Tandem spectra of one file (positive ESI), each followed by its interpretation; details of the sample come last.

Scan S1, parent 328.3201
++++ >60%: 72.080 [C4H10N+]	285.069
+++ 25-60%: 283.263
++ 5-25%: 57.069 [C4H9+]	70.065 [C4H8N+]	71.085 [C5H11+]	84.959	90.091 [C4H12NO+]	242.026	259.054	286.072	311.083	328.320 [C20H42NO2+ (precursor)]
+ <5%: 164.920	267.928	297.048	314.206
Interpretation: Ion formula C20H42NO2+; adduct and structure open. Confidence 0.97. RT = 680 s

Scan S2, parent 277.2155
++++ >60%: 235.169 [C15H23O2+ loss of C3H6]
+++ 25-60%: 57.069 [C4H9+]
++ 5-25%: 55.054 [C4H7+]	56.965	67.054 [C5H7+]	79.054 [C6H7+]	81.069 [C6H9+]	91.054 [C7H7+]	93.069 [C7H9+]	95.085 [C7H11+]	105.069 [C8H9+]	107.085 [C8H11+]	109.101 [C8H13+]	119.085 [C9H11+]	121.100 [C9H13+]	132.011	133.101 [C10H13+]	135.116 [C10H15+]	149.132 [C11H17+]	179.106 [C11H15O2+ loss of C7H14]	235.143	277.216 [C18H29O2+ (precursor)]
Interpretation: Ion formula C18H29O2+; adduct and structure open. Confidence 1.00. RT = 680 s

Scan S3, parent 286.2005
++++ >60%: 85.028 [C4H5O2+]
+++ 25-60%: 86.031	87.032
++ 5-25%: 60.080 [C3H10N+]	84.959	134.129	136.074 [C8H10NO+]	162.133	201.969	229.132
+ <5%: 126.961	201.941
Interpretation: Ion formula C15H28NO4+; adduct and structure open. Confidence 1.00. RT = 680 s

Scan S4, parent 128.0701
++++ >60%: 84.080 [C5H10N+ loss of CO2]
+++ 25-60%: 55.054 [C4H7+ loss of C2H3NO2]	84.044 [C4H6NO+ loss of C2H4O]
++ 5-25%: 56.049 [C3H6N+ loss of C3H4O2]	72.080 [C4H10N+ loss of C2O2]	102.091	103.054
+ <5%: 67.054	70.065	82.065 [C5H8N+ loss of CH2O2]	95.049
Interpretation: Ion formula C6H10NO2+; adduct and structure open. Confidence 0.99. RT = 681 s

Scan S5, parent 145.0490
++++ >60%: 84.959	99.043 [C5H7O2+ loss of CH2O2]
+++ 25-60%: 53.038 [C4H5+ loss of C2H4O4]	55.018 [C3H3O+ loss of C3H6O3]	56.964	71.049 [C4H7O+ loss of C2H2O3]
++ 5-25%: 57.033 [C3H5O+ loss of C3H4O3]	71.012 [C3H3O2+ loss of C3H6O2]	81.033 [C5H5O+ loss of CH2O2 + H2O]	83.012 [C4H3O2+ loss of C2H6O2]	85.028 [C4H5O2+ loss of C2H4O2]	88.075	91.054	98.986	101.023 [C4H5O3+ loss of C2H4O]	102.969	105.069	115.054	117.069	127.038 [C6H7O3+ loss of H2O]	130.077	130.981
Interpretation: Ion formula C6H9O4+; adduct and structure open. Confidence 0.99. RT = 681 s

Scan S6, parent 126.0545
++++ >60%: 80.049 [C5H6N+ loss of CH2O2]
+++ 25-60%: 108.044 [C6H6NO+ loss of H2O]	126.054 [C6H8NO2+ (precursor)]
++ 5-25%: 53.038 [C4H5+ loss of C2H3NO2]	55.054 [C4H7+ loss of C2HNO2]	56.049 [C3H6N+ loss of C3H2O2]	61.927	70.065 [C4H8N+ loss of C2O2]	81.033 [C5H5O+ loss of CH3NO]	83.072	84.044 [C4H6NO+ loss of C2H2O]	98.059 [C5H8NO+ loss of CO]
+ <5%: 55.018 [C3H3O+ loss of C3H5NO]	55.041	68.049	69.057	82.065 [C5H8N+ loss of CO2]	111.031
Interpretation: Ion formula C6H8NO2+; adduct and structure open. Confidence 1.00. RT = 682 s

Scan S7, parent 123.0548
++++ >60%: 80.049 [C5H6N+ loss of HNCO]	123.055 [C6H7N2O+ (precursor)]
+++ 25-60%: 96.044 [C5H6NO+ loss of HCN]
++ 5-25%: 53.038 [C4H5+ loss of C2H2N2O]
+ <5%: 67.054	106.028 [C6H4NO+ loss of NH3]
Interpretation: Neutral formula C6H6N2O ([M+H]+); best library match Nicotinamide, SMILES NC(=O)c1cccnc1. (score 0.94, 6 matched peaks). RT = 683 s

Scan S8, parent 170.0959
++++ >60%: 93.057 [C6H7N+•]	170.096 [C12H12N+ (precursor)]
+++ 25-60%: 92.049 [C6H6N+ loss of C6H6]	116.061 [C9H8+•]
++ 5-25%: 56.049 [C3H6N+]	65.038 [C5H5+]	70.065 [C4H8N+]	80.049 [C5H6N+ loss of C7H6]	110.059	115.053 [C9H7+ loss of C3H5N]	124.075	138.091	153.027	153.069 [C12H9+ loss of NH3]
+ <5%: 55.054 [C4H7+]	68.049 [C4H6N+]	96.044	96.080	132.080 [C9H10N+ loss of C3H2]	133.088	142.085	152.071
Interpretation: Ion formula C12H12N+; adduct and structure open. Confidence 1.00. RT = 683 s

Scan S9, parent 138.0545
++++ >60%: 94.028 [C5H4NO+ loss of C2H4O]	110.059 [C6H8NO+ loss of CO]	138.054 [C7H8NO2+ (precursor)]
+++ 25-60%: 65.038 [C5H5+ loss of C2H3NO2]	80.049 [C5H6N+ loss of C2H2O2]	82.064 [C5H8N+ loss of C2O2]	96.044 [C5H6NO+ loss of C2H2O]	120.044 [C7H6NO+ loss of H2O]
++ 5-25%: 55.054 [C4H7+ loss of C3HNO2]	56.049 [C3H6N+ loss of C4H2O2]	67.054 [C5H7+ loss of C2HNO2]	68.049 [C4H6N+ loss of C3H2O2]	69.044	83.060	92.024 [C6H4O+•]	92.049 [C6H6N+ loss of CH2O2]	93.057 [C6H7N+•]	94.064 [C6H8N+ loss of CO2]	108.044 [C6H6NO+ loss of CH2O]	109.052 [C6H7NO+•]	110.070	126.054
Interpretation: Ion formula C7H8NO2+; adduct and structure open. Confidence 0.99. RT = 683 s

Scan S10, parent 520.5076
++++ >60%: 167.055	299.061	300.062
+++ 25-60%: 73.046	91.057	149.044	264.268 [C18H34N+]	301.058	345.976
++ 5-25%: 67.054 [C5H7+]	107.966	168.055	225.043	239.094	280.263	281.052	282.052	344.976	346.973	416.037	502.498	520.510 [C34H66NO2+ (precursor)]
Interpretation: Lipid: Cer 18:1;O2/16:0 (C34H67NO3, [M+H-H2O]+). RT = 684 s

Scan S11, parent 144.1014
++++ >60%: 98.059 [C5H8NO+ loss of C2H6O]	98.096 [C6H12N+ loss of CH2O2]
+++ 25-60%: 56.049 [C3H6N+ loss of C4H8O2]	69.069 [C5H9+ loss of C2H5NO2]	70.065 [C4H8N+ loss of C3H6O2]	88.039 [C3H6NO2+ loss of C4H8]
++ 5-25%: 55.054 [C4H7+ loss of C3H7NO2]	60.044 [C2H6NO+ loss of C5H8O]	68.049 [C4H6N+ loss of C3H8O2]	84.044 [C4H6NO+ loss of C3H8O]	86.060 [C4H8NO+ loss of C3H6O]	86.096 [C5H12N+ loss of C2H2O2]	96.044 [C5H6NO+ loss of C2H8O]	111.984	115.054	116.061	116.106 [C6H14NO+ loss of CO]	117.069	126.054	129.995	144.101 [C7H14NO2+ (precursor)]
+ <5%: 84.080 [C5H10N+ loss of C2H4O2]
Interpretation: Ion formula C7H14NO2+; adduct and structure open. Confidence 0.99. RT = 685 s

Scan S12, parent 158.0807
++++ >60%: 158.080 [C7H12NO3+ (precursor)]
+++ 25-60%: 70.065 [C4H8N+ loss of C3H4O3]	98.059 [C5H8NO+ loss of C2H4O2]	112.075 [C6H10NO+ loss of CH2O2]
++ 5-25%: 55.054 [C4H7+]	56.049 [C3H6N+]	58.065 [C3H8N+]	68.049 [C4H6N+ loss of C3H6O3]	71.049 [C4H7O+ loss of C3H5NO2]	81.033 [C5H5O+ loss of C2H7NO2]	83.048 [C5H7O+ loss of C2H5NO2]	84.044 [C4H6NO+ loss of C3H6O2]	84.080 [C5H10N+ loss of C2H2O3]	84.959	86.059 [C4H8NO+ loss of C3H4O2]	100.075 [C5H10NO+ loss of C2H2O2]	102.054 [C4H8NO2+ loss of C3H4O]	110.059 [C6H8NO+ loss of CH4O2]	130.064	140.070 [C7H10NO2+ loss of H2O]	143.072	144.011
Interpretation: Ion formula C7H12NO3+; adduct and structure open. Confidence 1.00. RT = 685 s.
Structure candidates for C7H13NO4 [M+H-H2O]+, most likely first: Calistegin B2, OC1C2CCC(O)(N2)C(O)C1O, p=15%; something else, p=85%

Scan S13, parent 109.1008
++++ >60%: 67.054 [C5H7+ loss of C3H6]
+++ 25-60%: 55.054 [C4H7+ loss of C4H6]	81.069 [C6H9+ loss of C2H4]	109.100 [C8H13+ (precursor)]
++ 5-25%: 53.038 [C4H5+ loss of C4H8]	65.038 [C5H5+ loss of C3H8]	69.069 [C5H9+ loss of C3H4]	79.054 [C6H7+ loss of C2H6]
+ <5%: 94.041	107.085
Interpretation: Ion formula C8H13+; adduct and structure open. Confidence 1.00. RT = 685 s

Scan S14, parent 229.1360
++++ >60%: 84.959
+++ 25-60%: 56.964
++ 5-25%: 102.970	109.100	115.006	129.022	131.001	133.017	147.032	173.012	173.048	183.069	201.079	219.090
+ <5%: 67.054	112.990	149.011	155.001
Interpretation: No annotation. RT = 685 s

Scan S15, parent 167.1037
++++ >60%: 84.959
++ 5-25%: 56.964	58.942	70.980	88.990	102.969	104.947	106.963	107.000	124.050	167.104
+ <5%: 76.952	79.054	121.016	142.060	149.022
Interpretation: Not annotated. RT = 686 s

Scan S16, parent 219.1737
++++ >60%: 219.174 [C15H23O+ (precursor)]
+++ 25-60%: 203.142 [C14H19O+ loss of CH4]
++ 5-25%: 55.054 [C4H7+]	56.964	67.054 [C5H7+]	79.054 [C6H7+]	81.069 [C6H9+]	84.959	91.054 [C7H7+]	93.069 [C7H9+]	95.049 [C6H7O+]	95.085 [C7H11+]	105.069 [C8H9+]	107.085 [C8H11+]	119.085 [C9H11+]	121.100 [C9H13+ loss of C6H10O]	133.100 [C10H13+ loss of C5H10O]	135.116 [C10H15+ loss of C5H8O]	145.100 [C11H13+ loss of C4H10O]	161.131 [C12H17+ loss of C3H6O]	175.001	205.012
Interpretation: Ion formula C15H23O+; adduct and structure open. Confidence 1.00. RT = 686 s.
Structure candidates for C15H24O2 [M+H-H2O]+, most likely first: 3,5-Di-tert-butyl-4-hydroxybenzyl alcohol, CC(C)(C)c1cc(CO)cc(C(C)(C)C)c1O, p=28%; something else, p=72%

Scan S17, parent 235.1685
++++ >60%: 57.069 [C4H9+]	235.168 [C15H23O2+ (precursor)]
+++ 25-60%: 179.106 [C11H15O2+ loss of C4H8]
++ 5-25%: 55.054 [C4H7+]	56.964	67.054 [C5H7+]	69.069 [C5H9+]	79.054 [C6H7+]	81.069 [C6H9+]	84.959	86.096	91.054 [C7H7+]	93.069 [C7H9+]	95.085 [C7H11+]	105.069 [C8H9+]	107.085 [C8H11+]	109.100 [C8H13+]	119.085 [C9H11+]	121.100 [C9H13+]	123.043 [C7H7O2+]	133.101 [C10H13+]	135.116 [C10H15+]
Interpretation: Ion formula C15H23O2+; adduct and structure open. Confidence 1.00. RT = 687 s

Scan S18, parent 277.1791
++++ >60%: 235.168 [C15H23O2+ loss of C2H2O]
+++ 25-60%: 57.069 [C4H9+]	179.105 [C11H15O2+ loss of C6H10O]	277.179 [C17H25O3+ (precursor)]
++ 5-25%: 55.054 [C4H7+]	56.964	67.054 [C5H7+]	69.070 [C5H9+]	79.054 [C6H7+]	81.069 [C6H9+]	84.959	91.054 [C7H7+]	93.069 [C7H9+]	95.085 [C7H11+]	107.085 [C8H11+]	109.100 [C8H13+]	121.101 [C9H13+]	132.902	133.100 [C10H13+]	149.132 [C11H17+]	217.074	235.084
Interpretation: Ion formula C17H25O3+; adduct and structure open. Confidence 1.00. RT = 687 s

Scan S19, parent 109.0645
++++ >60%: 67.054 [C5H7+ loss of C2H2O]
+++ 25-60%: 55.054 [C4H7+ loss of C3H2O]	81.069 [C6H9+ loss of CO]
++ 5-25%: 65.038 [C5H5+ loss of C2H4O]	69.069	79.054 [C6H7+ loss of CH2O]
+ <5%: 53.038 [C4H5+ loss of C3H4O]	80.061	107.085
Interpretation: Ion formula C7H9O+; adduct and structure open. Confidence 1.00. RT = 688 s

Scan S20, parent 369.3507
++++ >60%: 81.069 [C6H9+]	95.085 [C7H11+]	109.100 [C8H13+]	147.116 [C11H15+]	161.132 [C12H17+]	369.351 [C27H45+ (precursor)]
+++ 25-60%: 57.070 [C4H9+]	69.069 [C5H9+]	71.085 [C5H11+]	83.085 [C6H11+]	93.069 [C7H9+]	97.101 [C7H13+]	105.069 [C8H9+]	107.085 [C8H11+]	119.085 [C9H11+]	121.100 [C9H13+]	123.116 [C9H15+]	133.101 [C10H13+]	135.116 [C10H15+]	149.132 [C11H17+]	175.148 [C13H19+]
++ 5-25%: 67.054 [C5H7+]
Interpretation: Ion formula C27H45+; adduct and structure open. Confidence 1.00. RT = 689 s

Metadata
Organism: Homo sapiens
Mass spectrometer: Orbitrap Fusion Lumos
Preparation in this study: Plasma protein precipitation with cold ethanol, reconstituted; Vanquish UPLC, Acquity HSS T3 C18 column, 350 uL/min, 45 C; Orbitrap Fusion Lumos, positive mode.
This injection: material: plasma (NIST SRM 1950); extract: cold ethanol protein precipitation; method: C18 HSS T3, positive mode
Title: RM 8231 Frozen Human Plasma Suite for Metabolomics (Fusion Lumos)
